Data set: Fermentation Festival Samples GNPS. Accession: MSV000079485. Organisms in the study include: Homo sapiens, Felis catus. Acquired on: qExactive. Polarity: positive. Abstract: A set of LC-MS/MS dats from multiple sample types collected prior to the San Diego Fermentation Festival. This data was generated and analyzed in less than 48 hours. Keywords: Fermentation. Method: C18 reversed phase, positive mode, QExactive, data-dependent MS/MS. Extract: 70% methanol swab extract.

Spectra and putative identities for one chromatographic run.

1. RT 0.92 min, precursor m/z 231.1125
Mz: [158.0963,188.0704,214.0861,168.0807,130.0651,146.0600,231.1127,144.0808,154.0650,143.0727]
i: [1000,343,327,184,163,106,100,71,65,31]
ann: ["C11H12N+ (loss of C2H3NO2)","C11H10NO2+ (loss of C2H5N)","C13H12NO2+ (loss of NH3)","C12H10N+ (loss of CH5NO2)","C9H8N+ indolylmethyl (quinolinium)","C9H8NO+ (loss of C4H7NO)","C13H15N2O2+ (precursor)","C10H10N+ (loss of C3H5NO2)","C11H8N+ (loss of C2H7NO2)",null]
Call: [M+H]+ of Tetrahydroharman-3-carboxylic acid (C13H14N2O2); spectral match. C(=O)(O)C1Cc2c([nH]c3ccccc23)C(C)N1 Regioisomers cannot be ruled out by MS2.

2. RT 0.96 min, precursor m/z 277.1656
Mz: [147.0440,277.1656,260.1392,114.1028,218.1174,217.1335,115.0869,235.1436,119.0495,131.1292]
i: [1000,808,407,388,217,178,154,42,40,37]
ann: ["C9H7O2+ (loss of C5H14N4)","C14H21N4O2+ (precursor)","C14H18N3O2+ (loss of NH3)","C5H12N3+ (loss of C9H9NO2)","C13H16NO2+ (loss of CH5N3)","C13H17N2O+ (loss of CH4N2O)","C5H11N2O+ (loss of C9H10N2O)","C13H19N2O2+ (loss of CH2N2)","C8H7O+ (loss of C6H14N4O)","C5H15N4+ (loss of C9H6O2)"]
Call: C14H20N4O2, [M+H]+: Coumaroyl agmatine or an isomer (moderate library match). NC(N)=NCCCCNC(=O)C=Cc1ccc(O)cc1

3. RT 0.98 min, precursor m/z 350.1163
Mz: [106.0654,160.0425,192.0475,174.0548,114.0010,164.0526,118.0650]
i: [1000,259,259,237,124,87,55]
ann: ["C7H8N+ from *C(N)c1ccccc1","C6H10NO2S+ (loss of C10H10N2O2)","C10H10NOS+ (loss of C6H10N2O3)","C10H8NO2+ (loss of C6H12N2O2S)","C4H4NOS+","C9H10NS+ (loss of C7H10N2O4)","C8H8N+"]
Call: Neutral formula C16H19N3O4S ([M+H]+); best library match Ampicillin, SMILES c1cccc(C(N)C(=O)NC2C(=O)N3C2SC(C)(C)C3C(=O)O)c1.

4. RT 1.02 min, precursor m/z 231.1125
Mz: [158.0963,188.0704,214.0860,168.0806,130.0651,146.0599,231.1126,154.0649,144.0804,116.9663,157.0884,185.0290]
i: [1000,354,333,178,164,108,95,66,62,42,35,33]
ann: ["C11H12N+ (loss of C2H3NO2)","C11H10NO2+ (loss of C2H5N)","C13H12NO2+ (loss of NH3)","C12H10N+ (loss of CH5NO2)","C9H8N+ indolylmethyl (quinolinium)","C9H8NO+ (loss of C4H7NO)","C13H15N2O2+ (precursor)","C11H8N+ (loss of C2H7NO2)","C10H10N+ (loss of C3H5NO2)",null,null,null]
Call: [M+H]+, C13H14N2O2, c1cccc2[nH]c3c(c12)CC(C(=O)O)NC3C, Tetrahydroharman-3-carboxylic acid [level 2]

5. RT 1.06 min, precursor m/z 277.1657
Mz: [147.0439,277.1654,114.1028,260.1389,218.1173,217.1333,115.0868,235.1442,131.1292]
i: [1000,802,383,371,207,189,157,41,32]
ann: ["C9H7O2+ (loss of C5H14N4)","C14H21N4O2+ (precursor)","C5H12N3+ (loss of C9H9NO2)","C14H18N3O2+ (loss of NH3)","C13H16NO2+ (loss of CH5N3)","C13H17N2O+ (loss of CH4N2O)","C5H11N2O+ (loss of C9H10N2O)","C13H19N2O2+ (loss of CH2N2)","C5H15N4+ (loss of C9H6O2)"]
Call: Tentative: Coumaroyl agmatine (C14H20N4O2, [M+H]+), NC(N)=NCCCCNC(=O)C=Cc1ccc(O)cc1, or a close isomer.

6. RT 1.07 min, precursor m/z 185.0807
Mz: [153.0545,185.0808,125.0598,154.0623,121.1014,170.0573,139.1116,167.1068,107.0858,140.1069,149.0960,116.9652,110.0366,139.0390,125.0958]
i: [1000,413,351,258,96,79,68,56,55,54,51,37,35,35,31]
ann: ["C8H9O3+ (loss of CH4O)","C9H13O4+ (precursor)","C7H9O2+ (loss of C2H4O2)","C8H10O3+•",null,null,null,null,null,null,null,null,null,"C7H7O3+ (loss of C2H6O)",null]
Call: Tentative: 3,4,5-Trimethoxyphenol (C9H12O4, [M+H]+), COc1cc(O)cc(OC)c1OC, or a close isomer.

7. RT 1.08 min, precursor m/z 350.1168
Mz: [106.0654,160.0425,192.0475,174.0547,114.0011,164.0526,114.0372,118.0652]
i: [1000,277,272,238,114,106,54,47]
ann: ["C7H8N+ from *C(N)c1ccccc1","C6H10NO2S+ (loss of C10H10N2O2)","C10H10NOS+ (loss of C6H10N2O3)","C10H8NO2+ (loss of C6H12N2O2S)","C4H4NOS+","C9H10NS+ (loss of C7H10N2O4)","C5H8NS+","C8H8N+"]
Call: Level 2: Ampicillin | C16H19N3O4S | [M+H]+ | CC1(C)SC2C(NC(=O)C(N)c3ccccc3)C(=O)N2C1C(=O)O

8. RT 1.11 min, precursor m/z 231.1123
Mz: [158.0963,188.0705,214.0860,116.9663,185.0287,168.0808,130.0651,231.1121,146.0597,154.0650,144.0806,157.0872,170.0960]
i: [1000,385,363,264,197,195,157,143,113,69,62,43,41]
ann: ["C11H12N+ (loss of C2H3NO2)","C11H10NO2+ (loss of C2H5N)","C13H12NO2+ (loss of NH3)",null,null,"C12H10N+ (loss of CH5NO2)","C9H8N+ indolylmethyl (quinolinium)","C13H15N2O2+ (precursor)","C9H8NO+ (loss of C4H7NO)","C11H8N+ (loss of C2H7NO2)","C10H10N+ (loss of C3H5NO2)",null,"C12H12N+ (loss of CH3NO2)"]
Call: Level 2: Tetrahydroharman-3-carboxylic acid | C13H14N2O2 | [M+H]+ | CC1NC(C(=O)O)Cc2c1[nH]c1ccccc21 Isomers are not excluded.

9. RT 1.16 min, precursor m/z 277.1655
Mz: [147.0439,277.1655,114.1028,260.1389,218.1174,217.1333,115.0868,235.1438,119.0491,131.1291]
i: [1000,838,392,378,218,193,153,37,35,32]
ann: ["C9H7O2+ (loss of C5H14N4)","C14H21N4O2+ (precursor)","C5H12N3+ (loss of C9H9NO2)","C14H18N3O2+ (loss of NH3)","C13H16NO2+ (loss of CH5N3)","C13H17N2O+ (loss of CH4N2O)","C5H11N2O+ (loss of C9H10N2O)","C13H19N2O2+ (loss of CH2N2)","C8H7O+ (loss of C6H14N4O)","C5H15N4+ (loss of C9H6O2)"]
Call: Formula C14H20N4O2, ion [M+H]+. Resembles Coumaroyl agmatine (NC(N)=NCCCCNC(=O)C=Cc1ccc(O)cc1) but not peak for peak; possibly an isomer.

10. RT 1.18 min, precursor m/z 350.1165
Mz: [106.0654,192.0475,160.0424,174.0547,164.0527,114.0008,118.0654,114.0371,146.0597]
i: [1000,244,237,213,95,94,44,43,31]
ann: ["C7H8N+ from *C(N)c1ccccc1","C10H10NOS+ (loss of C6H10N2O3)","C6H10NO2S+ (loss of C10H10N2O2)","C10H8NO2+ (loss of C6H12N2O2S)","C9H10NS+ (loss of C7H10N2O4)","C4H4NOS+","C8H8N+","C5H8NS+","C9H8NO+"]
Call: [M+H]+ of Ampicillin (C16H19N3O4S); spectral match. CC1(C)SC2C(NC(=O)C(N)c3ccccc3)C(=O)N2C1C(=O)O

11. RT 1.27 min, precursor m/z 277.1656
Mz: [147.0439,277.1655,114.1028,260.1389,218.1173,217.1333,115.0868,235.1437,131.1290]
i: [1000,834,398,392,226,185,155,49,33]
ann: ["C9H7O2+ (loss of C5H14N4)","C14H21N4O2+ (precursor)","C5H12N3+ (loss of C9H9NO2)","C14H18N3O2+ (loss of NH3)","C13H16NO2+ (loss of CH5N3)","C13H17N2O+ (loss of CH4N2O)","C5H11N2O+ (loss of C9H10N2O)","C13H19N2O2+ (loss of CH2N2)","C5H15N4+ (loss of C9H6O2)"]
Call: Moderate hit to Coumaroyl agmatine, NC(N)=NCCCCNC(=O)C=Cc1ccc(O)cc1; C14H20N4O2 as [M+H]+. The formula is firmer than the structure.

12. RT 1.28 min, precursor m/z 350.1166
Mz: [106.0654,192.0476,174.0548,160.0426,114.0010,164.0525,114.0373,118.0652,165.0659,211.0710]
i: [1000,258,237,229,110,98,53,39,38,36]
ann: ["C7H8N+ from *C(N)c1ccccc1","C10H10NOS+ (loss of C6H10N2O3)","C10H8NO2+ (loss of C6H12N2O2S)","C6H10NO2S+ (loss of C10H10N2O2)","C4H4NOS+","C9H10NS+ (loss of C7H10N2O4)","C5H8NS+","C8H8N+","C8H9N2O2+ (loss of C8H11NO2S)","C9H11N2O4+ (loss of C7H9NS)"]
Call: C16H19N3O4S, seen as [M+H]+. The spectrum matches Ampicillin, O=C(NC1C(=O)N2C1SC(C)(C)C2C(=O)O)C(N)c1ccccc1 (MSI level 2).

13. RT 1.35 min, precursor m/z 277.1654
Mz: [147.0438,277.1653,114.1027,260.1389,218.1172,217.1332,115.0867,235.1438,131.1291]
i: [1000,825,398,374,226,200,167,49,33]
ann: ["C9H7O2+ (loss of C5H14N4)","C14H21N4O2+ (precursor)","C5H12N3+ (loss of C9H9NO2)","C14H18N3O2+ (loss of NH3)","C13H16NO2+ (loss of CH5N3)","C13H17N2O+ (loss of CH4N2O)","C5H11N2O+ (loss of C9H10N2O)","C13H19N2O2+ (loss of CH2N2)","C5H15N4+ (loss of C9H6O2)"]
Call: Formula C14H20N4O2, ion [M+H]+. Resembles Coumaroyl agmatine (NC(N)=NCCCCNC(=O)C=Cc1ccc(O)cc1) but not peak for peak; possibly an isomer.

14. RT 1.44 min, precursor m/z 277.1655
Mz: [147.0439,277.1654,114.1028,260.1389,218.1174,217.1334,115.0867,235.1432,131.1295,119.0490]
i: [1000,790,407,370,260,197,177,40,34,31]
ann: ["C9H7O2+ (loss of C5H14N4)","C14H21N4O2+ (precursor)","C5H12N3+ (loss of C9H9NO2)","C14H18N3O2+ (loss of NH3)","C13H16NO2+ (loss of CH5N3)","C13H17N2O+ (loss of CH4N2O)","C5H11N2O+ (loss of C9H10N2O)","C13H19N2O2+ (loss of CH2N2)","C5H15N4+ (loss of C9H6O2)","C8H7O+ (loss of C6H14N4O)"]
Call: Level 3: C14H20N4O2 | [M+H]+ | Coumaroyl agmatine or isomer | NC(N)=NCCCCNC(=O)C=Cc1ccc(O)cc1

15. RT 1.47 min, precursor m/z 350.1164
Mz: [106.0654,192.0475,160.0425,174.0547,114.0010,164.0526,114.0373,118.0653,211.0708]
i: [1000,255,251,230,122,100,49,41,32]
ann: ["C7H8N+ from *C(N)c1ccccc1","C10H10NOS+ (loss of C6H10N2O3)","C6H10NO2S+ (loss of C10H10N2O2)","C10H8NO2+ (loss of C6H12N2O2S)","C4H4NOS+","C9H10NS+ (loss of C7H10N2O4)","C5H8NS+","C8H8N+","C9H11N2O4+ (loss of C7H9NS)"]
Call: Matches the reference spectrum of Ampicillin. Formula C16H19N3O4S, ion [M+H]+, structure CC1(C)SC2C(NC(=O)C(N)c3ccccc3)C(=O)N2C1C(=O)O.

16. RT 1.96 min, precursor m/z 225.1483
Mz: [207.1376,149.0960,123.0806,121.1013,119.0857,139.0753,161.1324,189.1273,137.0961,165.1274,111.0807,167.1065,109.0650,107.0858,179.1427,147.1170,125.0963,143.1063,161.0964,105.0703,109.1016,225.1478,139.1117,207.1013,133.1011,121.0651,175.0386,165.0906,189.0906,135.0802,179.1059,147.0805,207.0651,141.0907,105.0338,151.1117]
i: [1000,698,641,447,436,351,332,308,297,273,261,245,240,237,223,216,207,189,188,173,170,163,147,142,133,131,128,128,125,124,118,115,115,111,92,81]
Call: Unassigned.

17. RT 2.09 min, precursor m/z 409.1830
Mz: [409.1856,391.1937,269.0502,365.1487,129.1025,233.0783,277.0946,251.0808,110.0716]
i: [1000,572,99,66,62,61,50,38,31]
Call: Unknown.

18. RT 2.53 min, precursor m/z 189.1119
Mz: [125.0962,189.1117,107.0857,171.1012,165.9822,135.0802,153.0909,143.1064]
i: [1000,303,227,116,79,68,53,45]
ann: ["C8H13O+ (loss of CH2O2 + H2O)","C9H17O4+ (precursor)","C8H11+ (loss of CH6O4)","C9H15O3+ (loss of H2O)",null,"C9H11O+ (loss of 3 H2O)","C9H13O2+ (loss of 2 H2O)","C8H15O2+ (loss of CH2O2)"]
Call: C9H16O4, [M+H]+: Azelaic acid or an isomer (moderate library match). O=C(O)CCCCCCCC(=O)O Shorthand FA 9:1;O2.
